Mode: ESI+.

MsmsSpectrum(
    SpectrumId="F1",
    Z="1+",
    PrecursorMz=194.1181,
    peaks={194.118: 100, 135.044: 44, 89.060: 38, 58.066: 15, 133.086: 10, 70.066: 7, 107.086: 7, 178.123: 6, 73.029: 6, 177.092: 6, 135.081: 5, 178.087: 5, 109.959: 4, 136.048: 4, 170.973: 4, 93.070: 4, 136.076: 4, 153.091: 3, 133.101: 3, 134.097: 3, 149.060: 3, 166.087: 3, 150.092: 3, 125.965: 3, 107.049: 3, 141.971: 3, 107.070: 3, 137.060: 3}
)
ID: Composition C11H16NO2+; not identified further. Eluted at 1.4 min.
Peaks:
- 58.066 = C3H8N+
- 70.066 = C4H8N+
- 73.029 = C3H5O2+
- 93.070 = C7H9+
- 107.049 = C7H7O+ (loss of C4H9NO)
- 107.086 = C8H11+ (loss of C3H5NO2)
- 133.101 = C10H13+ (loss of CH3NO2)
- 134.097 = C9H12N+ (loss of C2H4O2)
- 135.044 = C8H7O2+ (loss of C3H9N)
- 135.081 = C9H11O+ (loss of C2H5NO)
- 136.076 = C8H10NO+ (loss of C3H6O)
- 137.060 = C8H9O2+ (loss of C3H7N)
- 149.060 = C9H9O2+ (loss of C2H7N)
- 150.092 = C9H12NO+ (loss of C2H4O)
- 153.091 = C9H13O2+ (loss of C2H3N)
- 166.087 = C9H12NO2+ (loss of C2H4)
- 177.092 = C11H13O2+ (loss of NH3)
- 178.087 = C10H12NO2+ (loss of CH4)
- 194.118 = C11H16NO2+ precursor

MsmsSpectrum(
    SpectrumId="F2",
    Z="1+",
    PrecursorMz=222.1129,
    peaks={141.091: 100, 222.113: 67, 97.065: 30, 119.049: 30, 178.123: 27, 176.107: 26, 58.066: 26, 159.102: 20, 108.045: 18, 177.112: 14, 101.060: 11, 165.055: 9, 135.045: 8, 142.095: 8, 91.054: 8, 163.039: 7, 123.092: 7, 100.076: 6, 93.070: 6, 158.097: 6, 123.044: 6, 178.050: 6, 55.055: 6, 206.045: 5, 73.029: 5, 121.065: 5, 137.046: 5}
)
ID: Composition C12H16NO3+; not identified further. Eluted at 0.7 min.
Peaks:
- 55.055 = C4H7+
- 58.066 = C3H8N+
- 73.029 = C3H5O2+
- 91.054 = C7H7+
- 93.070 = C7H9+
- 97.065 = C6H9O+
- 100.076 = C5H10NO+
- 101.060 = C5H9O2+
- 108.045 = C6H6NO+
- 119.049 = C8H7O+
- 121.065 = C8H9O+
- 123.044 = C7H7O2+ (loss of C5H9NO)
- 135.045 = C8H7O2+ (loss of C4H9NO)
- 141.091 = C8H13O2+ (loss of C4H3NO)
- 158.097 = C11H12N+ (loss of CH2O2 + H2O)
- 163.039 = C9H7O3+ (loss of C3H9N)
- 165.055 = C9H9O3+ (loss of C3H7N)
- 176.107 = C11H14NO+ (loss of CH2O2)
- 178.050 = C9H8NO3+ (loss of C3H8)
- 178.123 = C11H16NO+ (loss of CO2)
- 222.113 = C12H16NO3+ precursor

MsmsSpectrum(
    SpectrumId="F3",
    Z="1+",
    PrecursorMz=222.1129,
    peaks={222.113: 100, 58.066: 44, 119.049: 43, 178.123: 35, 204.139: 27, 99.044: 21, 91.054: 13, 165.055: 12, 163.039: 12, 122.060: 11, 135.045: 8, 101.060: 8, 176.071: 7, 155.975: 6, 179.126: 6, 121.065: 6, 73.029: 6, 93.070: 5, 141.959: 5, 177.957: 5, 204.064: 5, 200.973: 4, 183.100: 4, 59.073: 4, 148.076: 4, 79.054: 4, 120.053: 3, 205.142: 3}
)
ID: Composition C12H16NO3+; not identified further. Eluted at 1.0 min.
Peaks:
- 58.066 = C3H8N+
- 73.029 = C3H5O2+
- 79.054 = C6H7+
- 91.054 = C7H7+
- 93.070 = C7H9+
- 99.044 = C5H7O2+
- 101.060 = C5H9O2+
- 119.049 = C8H7O+
- 121.065 = C8H9O+
- 122.060 = C7H8NO+
- 135.045 = C8H7O2+ (loss of C4H9NO)
- 148.076 = C9H10NO+ (loss of C3H6O2)
- 163.039 = C9H7O3+ (loss of C3H9N)
- 165.055 = C9H9O3+ (loss of C3H7N)
- 176.071 = C10H10NO2+ (loss of C2H6O)
- 178.123 = C11H16NO+ (loss of CO2)
- 222.113 = C12H16NO3+ precursor

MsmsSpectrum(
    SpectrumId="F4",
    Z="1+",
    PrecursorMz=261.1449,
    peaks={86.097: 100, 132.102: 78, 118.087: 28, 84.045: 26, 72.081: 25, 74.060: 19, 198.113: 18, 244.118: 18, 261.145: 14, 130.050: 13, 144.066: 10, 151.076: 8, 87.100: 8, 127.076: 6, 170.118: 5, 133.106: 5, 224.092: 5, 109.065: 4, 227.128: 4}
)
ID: Tentative: gamma-Glutamylleucine (C11H20N2O5, [M+H]+), OC(CCC(N)C(=O)O)=NC(CC(C)C)C(=O)O, or a close isomer. (Organic acids and derivatives > Carboxylic acids and derivatives). Eluted at 1.1 min.
Peaks:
- 84.045 = C4H6NO+
- 86.097 = C5H12N+
- 130.050 = C5H8NO3+
- 132.102 = C6H14NO2+
- 170.118 = C9H16NO2+ (loss of C2H5NO3)
- 198.113 = C10H16NO3+ (loss of CH5NO2)
- 244.118 = C11H18NO5+ (loss of NH3)
- 261.145 = C11H21N2O5+ precursor

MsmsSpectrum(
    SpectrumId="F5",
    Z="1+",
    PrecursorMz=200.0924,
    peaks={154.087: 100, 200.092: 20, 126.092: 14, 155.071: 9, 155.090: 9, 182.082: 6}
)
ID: Best ion formula, uncertain: C9H14NO4+. Likely class: Carboxylic acids and derivatives. Eluted at 0.6 min.
Peaks:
- 126.092 = C7H12NO+ (loss of C2H2O3)
- 154.087 = C8H12NO2+ (loss of CH2O2)
- 155.071 = C8H11O3+ (loss of CH3NO)
- 182.082 = C9H12NO3+ (loss of H2O)
- 200.092 = C9H14NO4+ precursor

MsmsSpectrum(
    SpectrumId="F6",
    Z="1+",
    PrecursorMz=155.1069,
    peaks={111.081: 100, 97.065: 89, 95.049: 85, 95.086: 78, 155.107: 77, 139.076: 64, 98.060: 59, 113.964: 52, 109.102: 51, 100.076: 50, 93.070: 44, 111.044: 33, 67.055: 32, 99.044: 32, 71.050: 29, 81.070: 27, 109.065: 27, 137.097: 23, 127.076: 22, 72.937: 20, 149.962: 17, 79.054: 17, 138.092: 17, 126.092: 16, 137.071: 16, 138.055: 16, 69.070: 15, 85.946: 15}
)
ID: Ion C9H15O2+, likely [M+H]+ of C9H14O2; structure open. Eluted at 1.0 min.
Peaks:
- 67.055 = C5H7+ (loss of C4H8O2)
- 69.070 = C5H9+ (loss of C4H6O2)
- 71.050 = C4H7O+ (loss of C5H8O)
- 79.054 = C6H7+ (loss of C3H8O2)
- 81.070 = C6H9+ (loss of C3H6O2)
- 93.070 = C7H9+ (loss of C2H6O2)
- 95.049 = C6H7O+ (loss of C3H8O)
- 95.086 = C7H11+ (loss of C2H4O2)
- 97.065 = C6H9O+ (loss of C3H6O)
- 99.044 = C5H7O2+ (loss of C4H8)
- 109.065 = C7H9O+ (loss of C2H6O)
- 109.102 = C8H13+ (loss of CH2O2)
- 111.044 = C6H7O2+ (loss of C3H8)
- 111.081 = C7H11O+ (loss of C2H4O)
- 127.076 = C7H11O2+ (loss of C2H4)
- 137.097 = C9H13O+ (loss of H2O)
- 139.076 = C8H11O2+ (loss of CH4)
- 155.107 = C9H15O2+ precursor
Ranked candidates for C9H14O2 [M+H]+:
- 4-methyloct-3-ene-2,7-dione, CC(=O)C=C(C)CCC(C)=O (0.06)
- 3-methyloct-3-ene-2,7-dione, CC(=O)CCC=C(C)C(C)=O (0.06)
- something else (0.88)

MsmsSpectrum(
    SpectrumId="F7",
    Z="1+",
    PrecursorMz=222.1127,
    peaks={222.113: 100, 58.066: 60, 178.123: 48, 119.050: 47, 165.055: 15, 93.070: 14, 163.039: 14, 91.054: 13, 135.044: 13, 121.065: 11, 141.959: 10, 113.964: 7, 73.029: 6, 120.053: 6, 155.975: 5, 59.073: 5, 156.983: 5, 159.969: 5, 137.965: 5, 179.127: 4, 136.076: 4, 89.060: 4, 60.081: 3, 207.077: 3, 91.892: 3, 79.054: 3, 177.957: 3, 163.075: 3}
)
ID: Composition C12H16NO3+; not identified further. Eluted at 1.4 min.
Peaks:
- 58.066 = C3H8N+
- 60.081 = C3H10N+
- 73.029 = C3H5O2+
- 79.054 = C6H7+
- 91.054 = C7H7+
- 93.070 = C7H9+
- 119.050 = C8H7O+
- 121.065 = C8H9O+
- 135.044 = C8H7O2+ (loss of C4H9NO)
- 136.076 = C8H10NO+ (loss of C4H6O2)
- 163.039 = C9H7O3+ (loss of C3H9N)
- 163.075 = C10H11O2+ (loss of C2H5NO)
- 165.055 = C9H9O3+ (loss of C3H7N)
- 178.123 = C11H16NO+ (loss of CO2)
- 222.113 = C12H16NO3+ precursor

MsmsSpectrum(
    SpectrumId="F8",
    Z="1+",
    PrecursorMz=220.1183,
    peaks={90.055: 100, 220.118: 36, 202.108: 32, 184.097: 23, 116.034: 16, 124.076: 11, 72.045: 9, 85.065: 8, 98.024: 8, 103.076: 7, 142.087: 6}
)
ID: [M+H]+, C9H17NO5, CC(C)(CO)C(O)C(=O)NCCC(=O)O, pantothenic acid [level 2]. (Organic oxygen compounds / Organooxygen compounds). Eluted at 0.6 min.
Peaks:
- 72.045 = C3H6NO+
- 85.065 = C5H9O+
- 90.055 = C3H8NO2+
- 98.024 = C4H4NO2+
- 103.076 = C5H11O2+
- 116.034 = C4H6NO3+
- 124.076 = C7H10NO+ (loss of C2H8O4)
- 142.087 = C7H12NO2+ (loss of C2H6O3)
- 184.097 = C9H14NO3+ (loss of 2 H2O)
- 202.108 = C9H16NO4+ (loss of H2O)
- 220.118 = C9H18NO5+ precursor

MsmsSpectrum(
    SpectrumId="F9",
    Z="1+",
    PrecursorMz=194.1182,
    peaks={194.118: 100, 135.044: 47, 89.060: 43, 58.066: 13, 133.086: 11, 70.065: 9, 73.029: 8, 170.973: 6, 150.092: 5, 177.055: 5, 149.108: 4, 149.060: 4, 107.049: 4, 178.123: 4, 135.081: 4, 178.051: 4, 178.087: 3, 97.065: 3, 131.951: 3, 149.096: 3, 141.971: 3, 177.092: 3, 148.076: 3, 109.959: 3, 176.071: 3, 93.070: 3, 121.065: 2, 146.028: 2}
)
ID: Composition C11H16NO2+; not identified further. Eluted at 1.1 min.
Peaks:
- 58.066 = C3H8N+
- 70.065 = C4H8N+
- 73.029 = C3H5O2+
- 93.070 = C7H9+
- 97.065 = C6H9O+ (loss of C5H7NO)
- 107.049 = C7H7O+ (loss of C4H9NO)
- 121.065 = C8H9O+ (loss of C3H7NO)
- 135.044 = C8H7O2+ (loss of C3H9N)
- 135.081 = C9H11O+ (loss of C2H5NO)
- 148.076 = C9H10NO+ (loss of C2H6O)
- 149.060 = C9H9O2+ (loss of C2H7N)
- 149.096 = C10H13O+ (loss of CH3NO)
- 150.092 = C9H12NO+ (loss of C2H4O)
- 177.092 = C11H13O2+ (loss of NH3)
- 178.087 = C10H12NO2+ (loss of CH4)
- 194.118 = C11H16NO2+ precursor
Ranked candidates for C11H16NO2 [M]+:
- (4-carboxyphenyl)methyl-trimethylazanium, C[N+](C)(C)Cc1ccc(C(=O)O)cc1 (0.10)
- something else (0.90)

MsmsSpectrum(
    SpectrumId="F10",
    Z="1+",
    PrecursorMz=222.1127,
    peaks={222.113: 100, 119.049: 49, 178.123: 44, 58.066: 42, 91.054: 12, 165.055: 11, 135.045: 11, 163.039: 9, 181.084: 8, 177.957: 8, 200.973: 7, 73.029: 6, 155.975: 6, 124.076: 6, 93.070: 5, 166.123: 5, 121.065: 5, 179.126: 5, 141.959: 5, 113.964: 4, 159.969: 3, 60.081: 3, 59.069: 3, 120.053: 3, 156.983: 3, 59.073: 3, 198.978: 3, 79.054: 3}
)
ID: Composition C12H16NO3+; not identified further. Eluted at 1.2 min.
Peaks:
- 58.066 = C3H8N+
- 60.081 = C3H10N+
- 73.029 = C3H5O2+
- 79.054 = C6H7+
- 91.054 = C7H7+
- 93.070 = C7H9+
- 119.049 = C8H7O+
- 121.065 = C8H9O+
- 124.076 = C7H10NO+ (loss of C5H6O2)
- 135.045 = C8H7O2+ (loss of C4H9NO)
- 163.039 = C9H7O3+ (loss of C3H9N)
- 165.055 = C9H9O3+ (loss of C3H7N)
- 166.123 = C10H16NO+ (loss of C2O2)
- 178.123 = C11H16NO+ (loss of CO2)
- 222.113 = C12H16NO3+ precursor

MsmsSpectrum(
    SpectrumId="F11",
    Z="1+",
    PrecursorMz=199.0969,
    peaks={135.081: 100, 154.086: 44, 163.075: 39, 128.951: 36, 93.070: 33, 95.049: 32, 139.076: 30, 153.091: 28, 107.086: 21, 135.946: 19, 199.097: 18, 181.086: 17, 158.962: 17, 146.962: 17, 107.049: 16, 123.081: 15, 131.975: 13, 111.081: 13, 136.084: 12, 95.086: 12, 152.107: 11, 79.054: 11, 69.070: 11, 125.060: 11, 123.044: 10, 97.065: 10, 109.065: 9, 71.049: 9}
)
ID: Ion C10H15O4+, likely [M+H]+ of C10H14O4; structure open. Eluted at 1.3 min.
Peaks:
- 69.070 = C5H9+
- 71.049 = C4H7O+
- 79.054 = C6H7+
- 93.070 = C7H9+
- 95.049 = C6H7O+
- 95.086 = C7H11+
- 97.065 = C6H9O+
- 107.049 = C7H7O+ (loss of C3H8O3)
- 107.086 = C8H11+ (loss of C2H4O4)
- 109.065 = C7H9O+ (loss of C3H6O3)
- 111.081 = C7H11O+ (loss of C3H4O3)
- 123.044 = C7H7O2+ (loss of C3H8O2)
- 123.081 = C8H11O+ (loss of C2H4O3)
- 125.060 = C7H9O2+ (loss of C3H6O2)
- 135.081 = C9H11O+ (loss of CH2O2 + H2O)
- 139.076 = C8H11O2+ (loss of C2H4O2)
- 153.091 = C9H13O2+ (loss of CH2O2)
- 163.075 = C10H11O2+ (loss of 2 H2O)
- 181.086 = C10H13O3+ (loss of H2O)
- 199.097 = C10H15O4+ precursor

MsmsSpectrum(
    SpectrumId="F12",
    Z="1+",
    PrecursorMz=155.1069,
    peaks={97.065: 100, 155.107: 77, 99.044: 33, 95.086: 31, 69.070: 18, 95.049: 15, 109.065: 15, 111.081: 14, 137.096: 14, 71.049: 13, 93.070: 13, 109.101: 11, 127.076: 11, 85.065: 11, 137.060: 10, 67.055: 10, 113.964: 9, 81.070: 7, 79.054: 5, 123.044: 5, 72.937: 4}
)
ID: Composition C9H15O2+; not identified further. Eluted at 1.4 min.
Peaks:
- 67.055 = C5H7+ (loss of C4H8O2)
- 69.070 = C5H9+ (loss of C4H6O2)
- 71.049 = C4H7O+ (loss of C5H8O)
- 79.054 = C6H7+ (loss of C3H8O2)
- 81.070 = C6H9+ (loss of C3H6O2)
- 85.065 = C5H9O+ (loss of C4H6O)
- 93.070 = C7H9+ (loss of C2H6O2)
- 95.049 = C6H7O+ (loss of C3H8O)
- 95.086 = C7H11+ (loss of C2H4O2)
- 97.065 = C6H9O+ (loss of C3H6O)
- 99.044 = C5H7O2+ (loss of C4H8)
- 109.065 = C7H9O+ (loss of C2H6O)
- 109.101 = C8H13+ (loss of CH2O2)
- 111.081 = C7H11O+ (loss of C2H4O)
- 127.076 = C7H11O2+ (loss of C2H4)
- 137.096 = C9H13O+ (loss of H2O)
- 155.107 = C9H15O2+ precursor

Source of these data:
Organism or sample type: Homo sapiens
Instrument: Q Exactive
Study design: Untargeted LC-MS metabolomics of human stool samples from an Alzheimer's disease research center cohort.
Material: stool
Study: U19 Stanford ADRC Samples
Tags: metabolomics, stool samples
